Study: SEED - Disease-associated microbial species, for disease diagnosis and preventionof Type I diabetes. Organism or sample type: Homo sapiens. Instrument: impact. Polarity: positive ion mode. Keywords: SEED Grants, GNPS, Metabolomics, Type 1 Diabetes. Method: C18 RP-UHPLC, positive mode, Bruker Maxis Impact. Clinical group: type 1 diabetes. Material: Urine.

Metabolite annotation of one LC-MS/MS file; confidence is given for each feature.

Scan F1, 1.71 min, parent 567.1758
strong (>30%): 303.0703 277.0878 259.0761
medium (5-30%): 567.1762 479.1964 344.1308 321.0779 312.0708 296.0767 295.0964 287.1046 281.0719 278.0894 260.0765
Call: Unknown.

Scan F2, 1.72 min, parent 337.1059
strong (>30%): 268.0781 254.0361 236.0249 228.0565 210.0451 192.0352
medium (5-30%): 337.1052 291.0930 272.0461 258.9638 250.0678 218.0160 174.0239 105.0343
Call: No confident match or formula.

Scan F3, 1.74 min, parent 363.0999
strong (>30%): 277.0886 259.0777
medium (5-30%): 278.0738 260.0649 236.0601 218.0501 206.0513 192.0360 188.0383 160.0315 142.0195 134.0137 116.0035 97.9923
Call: No annotation.

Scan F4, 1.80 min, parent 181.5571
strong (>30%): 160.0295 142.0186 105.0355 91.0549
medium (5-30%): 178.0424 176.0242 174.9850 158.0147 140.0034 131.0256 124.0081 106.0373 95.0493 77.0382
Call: Not annotated.

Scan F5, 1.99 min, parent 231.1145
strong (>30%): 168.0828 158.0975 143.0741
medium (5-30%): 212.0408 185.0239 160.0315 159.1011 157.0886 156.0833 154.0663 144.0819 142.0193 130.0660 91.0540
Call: Formula C13H14N2O2, ion [M+H]+. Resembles Tetrahydroharman-3-carboxylic acid ([nH]1c2c(c3ccccc13)CC(C(=O)O)NC2C) but not peak for peak; possibly an isomer. Class: Harmala alkaloids.
Annotated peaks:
- 168.0828 = C12H10N+ (loss of CH5NO2)
- 158.0975 = C11H12N+ (loss of C2H3NO2)
- 156.0833 = C11H10N+ (loss of C2H5NO2)
- 154.0663 = C11H8N+ (loss of C2H7NO2)
- 144.0819 = C10H10N+ (loss of C3H5NO2)
- 130.0660 = C9H8N+

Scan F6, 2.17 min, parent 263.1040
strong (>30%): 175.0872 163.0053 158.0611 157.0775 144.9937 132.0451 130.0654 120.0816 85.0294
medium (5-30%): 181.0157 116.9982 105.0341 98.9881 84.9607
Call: C13H15N2O4+; most likely C13H14N2O4 as [M+H]+. No structure assigned.
Annotated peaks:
- 175.0872 = C10H11N2O+ (loss of C3H4O3)
- 158.0611 = C10H8NO+
- 157.0775 = C10H9N2+
- 132.0451 = C8H6NO+
- 130.0654 = C9H8N+
- 120.0816 = C8H10N+
- 105.0341 = C7H5O+
- 85.0294 = C4H5O2+
Candidates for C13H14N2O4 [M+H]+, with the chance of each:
- 2-acetamido-3-(2-oxo-1,3-dihydroindol-3-yl)propanoic acid, CC(=O)NC(CC1C(=O)Nc2ccccc21)C(=O)O 30%
- CC(=O)N1C(C(=O)O)CC2(O)c3ccccc3NC12 15%
- other 55%

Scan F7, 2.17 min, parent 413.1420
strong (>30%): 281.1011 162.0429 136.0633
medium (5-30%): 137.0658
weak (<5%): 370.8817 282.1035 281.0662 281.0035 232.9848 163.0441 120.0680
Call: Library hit: N6-Threonylcarbamoyladenosine; C15H20N6O8; [M+H]+; CC(O)C(NC(=O)Nc1ncnc2c1ncn2C1OC(CO)C(O)C1O)C(=O)O.
Annotated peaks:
- 162.0429 = C6H4N5O+
- 136.0633 = C5H6N5+ protonated adenine
- 120.0680 = C4H10NO3+

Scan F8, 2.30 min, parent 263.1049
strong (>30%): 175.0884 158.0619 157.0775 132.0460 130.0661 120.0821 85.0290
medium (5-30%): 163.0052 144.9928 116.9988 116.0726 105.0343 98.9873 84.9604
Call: C13H15N2O4+; most likely C13H14N2O4 as [M+H]+. No structure assigned.
Annotated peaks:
- 175.0884 = C10H11N2O+ (loss of C3H4O3)
- 158.0619 = C10H8NO+
- 157.0775 = C10H9N2+
- 132.0460 = C8H6NO+
- 130.0661 = C9H8N+
- 120.0821 = C8H10N+
- 116.0726 = C5H10NO2+
- 105.0343 = C7H5O+
- 85.0290 = C4H5O2+
Candidates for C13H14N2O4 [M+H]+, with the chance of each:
- 2-acetamido-3-(2-oxo-1,3-dihydroindol-3-yl)propanoic acid, CC(=O)NC(CC1C(=O)Nc2ccccc21)C(=O)O 30%
- CC(=O)N1C(C(=O)O)CC2(O)c3ccccc3NC12 15%
- other 55%

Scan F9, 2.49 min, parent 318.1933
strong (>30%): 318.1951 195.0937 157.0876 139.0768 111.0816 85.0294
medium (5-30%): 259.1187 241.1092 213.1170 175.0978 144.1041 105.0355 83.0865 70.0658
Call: CAR 8:1;O2, C15H27NO6, [M+H]+; acylcarnitine by its class-specific fragments. The places of the oxygens and of any double bond are not determined.
Annotated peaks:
- 318.1951 = precursor
- 259.1187 = C12H19O6+ (loss of C3H9N)
- 241.1092 = C12H17O5+ (loss of C3H11NO)
- 175.0978 = C8H15O4+
- 157.0876 = C8H13O3+
- 144.1041 = C7H14NO2+
- 139.0768 = C8H11O2+
- 111.0816 = C7H11O+
- 105.0355 = C7H5O+
- 85.0294 = C4H5O2+
- 83.0865 = C6H11+
- 70.0658 = C4H8N+

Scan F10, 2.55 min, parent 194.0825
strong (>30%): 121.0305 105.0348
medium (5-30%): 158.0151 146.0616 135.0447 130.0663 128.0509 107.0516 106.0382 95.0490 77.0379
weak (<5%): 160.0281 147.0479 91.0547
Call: C10H12NO3+; most likely C10H11NO3 as [M+H]+. No structure assigned.
Annotated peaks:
- 146.0616 = C9H8NO+ (loss of CH4O2)
- 135.0447 = C8H7O2+ (loss of C2H5NO)
- 130.0663 = C9H8N+ (loss of CH2O2 + H2O)
- 128.0509 = C9H6N+ (loss of CH6O3)
- 121.0305 = C7H5O2+ (loss of C3H7NO)
- 107.0516 = C7H7O+ (loss of C3H5NO2)
- 105.0348 = C7H5O+ (loss of C3H7NO2)
- 95.0490 = C6H7O+ (loss of C4H5NO2)
- 91.0547 = C7H7+
- 77.0379 = C6H5+
Candidates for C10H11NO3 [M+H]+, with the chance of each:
- Betamipron, O=C(O)CCNC(=O)c1ccccc1 21%
- 2-amino-4-oxo-4-phenylbutanoic acid, NC(CC(=O)c1ccccc1)C(=O)O 10%
- other 69%

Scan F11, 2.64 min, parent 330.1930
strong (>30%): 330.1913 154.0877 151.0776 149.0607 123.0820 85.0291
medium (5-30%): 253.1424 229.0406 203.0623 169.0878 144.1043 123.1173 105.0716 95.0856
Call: Fragments are those of a acylcarnitine. Mass fits CAR 9:2;O2, C16H27NO6, as [M+H]+. Only the carbons, unsaturation and extra oxygens of the chain are known.
Annotated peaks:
- 330.1913 = precursor
- 169.0878 = C9H13O3+
- 154.0877 = C8H12NO2+
- 151.0776 = C9H11O2+
- 149.0607 = C9H9O2+
- 144.1043 = C7H14NO2+
- 123.1173 = C9H15+
- 123.0820 = C8H11O+
- 105.0716 = C8H9+
- 95.0856 = C7H11+
- 85.0291 = C4H5O2+

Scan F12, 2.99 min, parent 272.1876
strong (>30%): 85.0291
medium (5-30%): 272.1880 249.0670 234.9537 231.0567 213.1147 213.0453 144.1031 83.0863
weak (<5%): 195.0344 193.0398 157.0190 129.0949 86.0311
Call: Level 3: CAR 7:1 | C14H25NO4 | [M+H]+. The chain is known only by its carbons and double bonds.
Annotated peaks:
- 272.1880 = precursor
- 213.1147 = C11H17O4+ (loss of C3H9N)
- 144.1031 = C7H14NO2+
- 85.0291 = C4H5O2+
- 83.0863 = C6H11+

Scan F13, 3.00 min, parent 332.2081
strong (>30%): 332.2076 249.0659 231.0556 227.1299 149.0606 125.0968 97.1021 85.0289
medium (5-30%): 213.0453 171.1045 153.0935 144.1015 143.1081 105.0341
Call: [M+H]+ of CAR 9:1;O2, C16H29NO6 (rule-based lipid annotation).
Annotated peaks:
- 332.2076 = precursor
- 227.1299 = C12H19O4+
- 171.1045 = C9H15O3+
- 153.0935 = C9H13O2+
- 149.0606 = C9H9O2+
- 143.1081 = C8H15O2+
- 125.0968 = C8H13O+
- 105.0341 = C7H5O+
- 97.1021 = C7H13+
- 85.0289 = C4H5O2+

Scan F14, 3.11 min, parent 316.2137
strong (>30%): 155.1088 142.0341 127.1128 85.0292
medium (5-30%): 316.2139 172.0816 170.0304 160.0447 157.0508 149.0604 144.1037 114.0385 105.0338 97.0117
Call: acylcarnitine; CAR 9:1;O; C16H29NO5; [M+H]+. Only the carbons, unsaturation and extra oxygens of the chain are known.
Annotated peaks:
- 316.2139 = precursor
- 157.0508 = C7H9O4+
- 155.1088 = C9H15O2+
- 149.0604 = C9H9O2+
- 144.1037 = C7H14NO2+
- 127.1128 = C8H15O+
- 105.0338 = C7H5O+
- 85.0292 = C4H5O2+

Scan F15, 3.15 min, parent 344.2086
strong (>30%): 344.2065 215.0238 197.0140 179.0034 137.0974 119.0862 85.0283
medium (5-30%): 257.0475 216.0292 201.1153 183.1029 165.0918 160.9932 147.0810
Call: [M+H]+ of CAR 10:2;O2, C17H29NO6 (rule-based lipid annotation). The places of the oxygens and of any double bond are not determined.
Annotated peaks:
- 344.2065 = precursor
- 201.1153 = C10H17O4+
- 183.1029 = C10H15O3+
- 165.0918 = C10H13O2+
- 147.0810 = C10H11O+
- 137.0974 = C9H13O+
- 119.0862 = C9H11+
- 85.0283 = C4H5O2+

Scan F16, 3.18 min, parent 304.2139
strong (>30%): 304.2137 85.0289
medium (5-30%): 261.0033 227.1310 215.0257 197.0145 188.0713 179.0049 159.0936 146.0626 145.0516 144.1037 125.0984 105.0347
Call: Fragments are those of a acylcarnitine. Mass fits CAR 8:0;O, C15H29NO5, as [M+H]+. Only the carbons, unsaturation and extra oxygens of the chain are known.
Annotated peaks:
- 304.2137 = precursor
- 227.1310 = C12H19O4+ (loss of C3H11NO)
- 146.0626 = C9H8NO+
- 145.0516 = C6H9O4+
- 144.1037 = C7H14NO2+
- 125.0984 = C8H13O+
- 105.0347 = C7H5O+
- 85.0289 = C4H5O2+

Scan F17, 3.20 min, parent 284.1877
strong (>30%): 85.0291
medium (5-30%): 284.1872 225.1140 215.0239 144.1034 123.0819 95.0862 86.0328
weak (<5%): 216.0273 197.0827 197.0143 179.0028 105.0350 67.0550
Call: CAR 8:2, C15H25NO4, [M+H]+; acylcarnitine by its class-specific fragments. The chain is known only by its carbons and double bonds.
Annotated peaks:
- 284.1872 = precursor
- 225.1140 = C12H17O4+ (loss of C3H9N)
- 144.1034 = C7H14NO2+
- 123.0819 = C8H11O+
- 105.0350 = C7H5O+
- 95.0862 = C7H11+
- 85.0291 = C4H5O2+

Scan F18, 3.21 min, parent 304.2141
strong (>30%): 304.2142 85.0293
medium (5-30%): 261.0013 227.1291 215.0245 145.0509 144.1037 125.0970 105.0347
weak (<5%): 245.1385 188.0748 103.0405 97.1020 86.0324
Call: Level 3: CAR 8:0;O | C15H29NO5 | [M+H]+. Only the carbons, unsaturation and extra oxygens of the chain are known.
Annotated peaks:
- 304.2142 = precursor
- 227.1291 = C12H19O4+ (loss of C3H11NO)
- 145.0509 = C6H9O4+
- 144.1037 = C7H14NO2+
- 125.0970 = C8H13O+
- 105.0347 = C7H5O+
- 103.0405 = C4H7O3+
- 97.1020 = C7H13+
- 85.0293 = C4H5O2+

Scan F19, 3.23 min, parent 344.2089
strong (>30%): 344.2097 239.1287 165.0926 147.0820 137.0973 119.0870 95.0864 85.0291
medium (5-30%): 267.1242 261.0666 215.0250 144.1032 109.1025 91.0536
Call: Lipid: CAR 10:2;O2 (C17H29NO6, [M+H]+).
Annotated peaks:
- 344.2097 = precursor
- 267.1242 = C14H19O5+ (loss of C3H11NO)
- 239.1287 = C13H19O4+
- 165.0926 = C10H13O2+
- 147.0820 = C10H11O+
- 144.1032 = C7H14NO2+
- 137.0973 = C9H13O+
- 119.0870 = C9H11+
- 109.1025 = C8H13+
- 95.0864 = C7H11+
- 91.0536 = C7H7+
- 85.0291 = C4H5O2+

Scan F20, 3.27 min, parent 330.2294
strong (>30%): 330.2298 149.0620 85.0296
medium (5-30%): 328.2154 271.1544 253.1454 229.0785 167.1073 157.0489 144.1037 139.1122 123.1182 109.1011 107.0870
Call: [M+H]+ of CAR 10:1;O, C17H31NO5 (rule-based lipid annotation). Only the carbons, unsaturation and extra oxygens of the chain are known.
Annotated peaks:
- 330.2298 = precursor
- 271.1544 = C14H23O5+ (loss of C3H9N)
- 253.1454 = C14H21O4+ (loss of C3H11NO)
- 167.1073 = C10H15O2+
- 149.0620 = C9H9O2+
- 144.1037 = C7H14NO2+
- 139.1122 = C9H15O+
- 123.1182 = C9H15+
- 109.1011 = C8H13+
- 107.0870 = C8H11+
- 85.0296 = C4H5O2+

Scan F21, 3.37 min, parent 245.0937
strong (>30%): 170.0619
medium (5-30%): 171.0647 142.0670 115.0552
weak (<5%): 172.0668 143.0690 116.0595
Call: C13H13N2O3+; most likely C13H12N2O3 as [M+H]+. No structure assigned. Likely class: Carboxylic acids and derivatives.
Annotated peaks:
- 170.0619 = C11H8NO+ (loss of C2H5NO2)
- 142.0670 = C10H8N+
- 115.0552 = C9H7+
Candidates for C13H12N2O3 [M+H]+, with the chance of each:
- Indolyl-3-acryloylglycine, O=C(O)CNC(=O)C=Cc1c[nH]c2ccccc12 30%
- 2-[3-(1H-indol-2-yl)prop-2-enoylamino]acetic acid, O=C(O)CNC(=O)C=Cc1cc2ccccc2[nH]1 18%
- other 52%

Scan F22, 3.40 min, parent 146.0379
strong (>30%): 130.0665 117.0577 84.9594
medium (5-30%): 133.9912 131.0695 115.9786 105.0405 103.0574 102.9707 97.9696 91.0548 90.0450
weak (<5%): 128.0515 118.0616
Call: Unknown.

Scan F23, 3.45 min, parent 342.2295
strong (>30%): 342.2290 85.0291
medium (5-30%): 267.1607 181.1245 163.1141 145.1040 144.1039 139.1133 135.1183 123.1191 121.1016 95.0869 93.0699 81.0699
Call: CAR 11:2;O, C18H31NO5, [M+H]+; acylcarnitine by its class-specific fragments. Only the carbons, unsaturation and extra oxygens of the chain are known.
Annotated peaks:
- 342.2290 = precursor
- 267.1607 = C15H23O4+ (loss of C3H9NO)
- 181.1245 = C11H17O2+
- 163.1141 = C11H15O+
- 145.1040 = C11H13+
- 144.1039 = C7H14NO2+
- 139.1133 = C9H15O+
- 135.1183 = C10H15+
- 123.1191 = C9H15+
- 121.1016 = C9H13+
- 95.0869 = C7H11+
- 93.0699 = C7H9+
- 85.0291 = C4H5O2+
- 81.0699 = C6H9+

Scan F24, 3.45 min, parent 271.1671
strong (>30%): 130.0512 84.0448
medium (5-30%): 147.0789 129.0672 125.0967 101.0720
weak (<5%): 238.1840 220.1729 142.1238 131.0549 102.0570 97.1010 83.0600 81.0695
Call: C13H23N2O4+; most likely C13H22N2O4 as [M+H]+. No structure assigned. Likely class: Carboxylic acids and derivatives.
Annotated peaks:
- 147.0789 = C5H11N2O3+
- 142.1238 = C8H16NO+
- 130.0512 = C5H8NO3+
- 129.0672 = C5H9N2O2+
- 125.0967 = C8H13O+
- 101.0720 = C4H9N2O+
- 84.0448 = C4H6NO+

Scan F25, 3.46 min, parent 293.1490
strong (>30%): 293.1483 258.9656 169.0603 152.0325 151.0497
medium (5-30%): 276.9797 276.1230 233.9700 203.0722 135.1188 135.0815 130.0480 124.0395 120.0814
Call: C13H22N2NaO4+; most likely C13H22N2O4 as [M+Na]+. No structure assigned.
Annotated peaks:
- 293.1483 = precursor
- 276.1230 = C13H19NNaO4+ (loss of NH3)
- 169.0603 = C5H10N2NaO3+
- 152.0325 = C5H7NNaO3+
- 151.0497 = C5H8N2NaO2+
- 135.1188 = C10H15+
- 135.0815 = C9H11O+
- 130.0480 = C3H9NNaO3+
- 120.0814 = C8H10N+

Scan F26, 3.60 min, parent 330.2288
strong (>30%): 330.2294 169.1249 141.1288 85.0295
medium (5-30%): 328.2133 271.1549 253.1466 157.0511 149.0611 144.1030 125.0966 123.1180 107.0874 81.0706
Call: Level 3: CAR 10:1;O | C17H31NO5 | [M+H]+. Only the carbons, unsaturation and extra oxygens of the chain are known.
Annotated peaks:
- 330.2294 = precursor
- 271.1549 = C14H23O5+ (loss of C3H9N)
- 253.1466 = C14H21O4+ (loss of C3H11NO)
- 169.1249 = C10H17O2+
- 157.0511 = C7H9O4+
- 149.0611 = C9H9O2+
- 144.1030 = C7H14NO2+
- 141.1288 = C9H17O+
- 125.0966 = C8H13O+
- 123.1180 = C9H15+
- 107.0874 = C8H11+
- 85.0295 = C4H5O2+
- 81.0706 = C6H9+

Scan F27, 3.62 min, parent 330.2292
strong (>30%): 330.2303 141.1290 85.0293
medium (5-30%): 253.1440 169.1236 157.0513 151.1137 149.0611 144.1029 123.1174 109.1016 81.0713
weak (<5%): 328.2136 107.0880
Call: acylcarnitine; CAR 10:1;O; C17H31NO5; [M+H]+. Only the carbons, unsaturation and extra oxygens of the chain are known.
Annotated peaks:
- 330.2303 = precursor
- 253.1440 = C14H21O4+ (loss of C3H11NO)
- 169.1236 = C10H17O2+
- 157.0513 = C7H9O4+
- 151.1137 = C10H15O+
- 149.0611 = C9H9O2+
- 144.1029 = C7H14NO2+
- 141.1290 = C9H17O+
- 123.1174 = C9H15+
- 109.1016 = C8H13+
- 107.0880 = C8H11+
- 85.0293 = C4H5O2+
- 81.0713 = C6H9+

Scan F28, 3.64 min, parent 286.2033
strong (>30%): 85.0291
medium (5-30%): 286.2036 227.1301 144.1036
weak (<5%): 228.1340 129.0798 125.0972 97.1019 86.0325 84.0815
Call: Ion formula C15H28NO4+; adduct and structure open. Likely class: Fatty Acyls.
Annotated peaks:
- 286.2036 = precursor
- 227.1301 = C12H19O4+ (loss of C3H9N)
- 144.1036 = C7H14NO2+
- 85.0291 = C4H5O2+

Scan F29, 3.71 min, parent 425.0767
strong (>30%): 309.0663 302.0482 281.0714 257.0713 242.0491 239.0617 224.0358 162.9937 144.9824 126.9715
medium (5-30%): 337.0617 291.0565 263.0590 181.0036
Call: No annotation.

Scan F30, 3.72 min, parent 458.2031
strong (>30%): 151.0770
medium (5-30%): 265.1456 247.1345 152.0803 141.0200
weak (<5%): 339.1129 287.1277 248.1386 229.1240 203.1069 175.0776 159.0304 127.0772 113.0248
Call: C21H32NO10+; most likely C21H28O10 as [M+NH4]+. No structure assigned. Likely class: Organooxygen compounds.
Annotated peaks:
- 265.1456 = C15H21O4+
- 247.1345 = C15H19O3+
- 151.0770 = C9H11O2+
- 141.0200 = C6H5O4+
Candidates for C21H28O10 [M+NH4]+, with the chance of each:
- gamma-CEHC glucuronide, Cc1c(OC2OC(C(=O)O)C(O)C(O)C2O)cc2c(c1C)OC(C)(CCC(=O)O)CC2 45%
- other 55%

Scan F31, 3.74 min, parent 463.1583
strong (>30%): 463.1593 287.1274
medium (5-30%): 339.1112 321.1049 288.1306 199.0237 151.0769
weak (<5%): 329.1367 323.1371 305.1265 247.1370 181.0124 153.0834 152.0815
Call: C21H28NaO10+; most likely C21H28O10 as [M+Na]+. No structure assigned.
Annotated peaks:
- 463.1593 = precursor
- 287.1274 = C15H20NaO4+
- 151.0769 = C9H11O2+
Candidates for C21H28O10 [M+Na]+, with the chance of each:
- gamma-CEHC glucuronide, Cc1c(OC2OC(C(=O)O)C(O)C(O)C2O)cc2c(c1C)OC(C)(CCC(=O)O)CC2 44%
- other 56%

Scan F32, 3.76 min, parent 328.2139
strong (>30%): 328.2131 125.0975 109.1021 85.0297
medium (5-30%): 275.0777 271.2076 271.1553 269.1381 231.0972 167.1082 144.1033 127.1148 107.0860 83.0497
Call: Level 3: CAR 10:2;O | C17H29NO5 | [M+H]+.
Annotated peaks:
- 328.2131 = precursor
- 271.1553 = C14H23O5+ (loss of C3H7N)
- 269.1381 = C14H21O5+ (loss of C3H9N)
- 167.1082 = C10H15O2+
- 144.1033 = C7H14NO2+
- 125.0975 = C8H13O+
- 109.1021 = C8H13+
- 107.0860 = C8H11+
- 85.0297 = C4H5O2+
- 83.0497 = C5H7O+

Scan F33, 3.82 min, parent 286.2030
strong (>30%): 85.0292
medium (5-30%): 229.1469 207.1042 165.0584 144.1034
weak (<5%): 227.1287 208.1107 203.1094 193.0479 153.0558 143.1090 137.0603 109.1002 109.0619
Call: Fragments are those of a acylcarnitine. Mass fits CAR 8:1, C15H27NO4, as [M+H]+.
Annotated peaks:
- 229.1469 = C12H21O4+ (loss of C3H7N)
- 144.1034 = C7H14NO2+
- 85.0292 = C4H5O2+
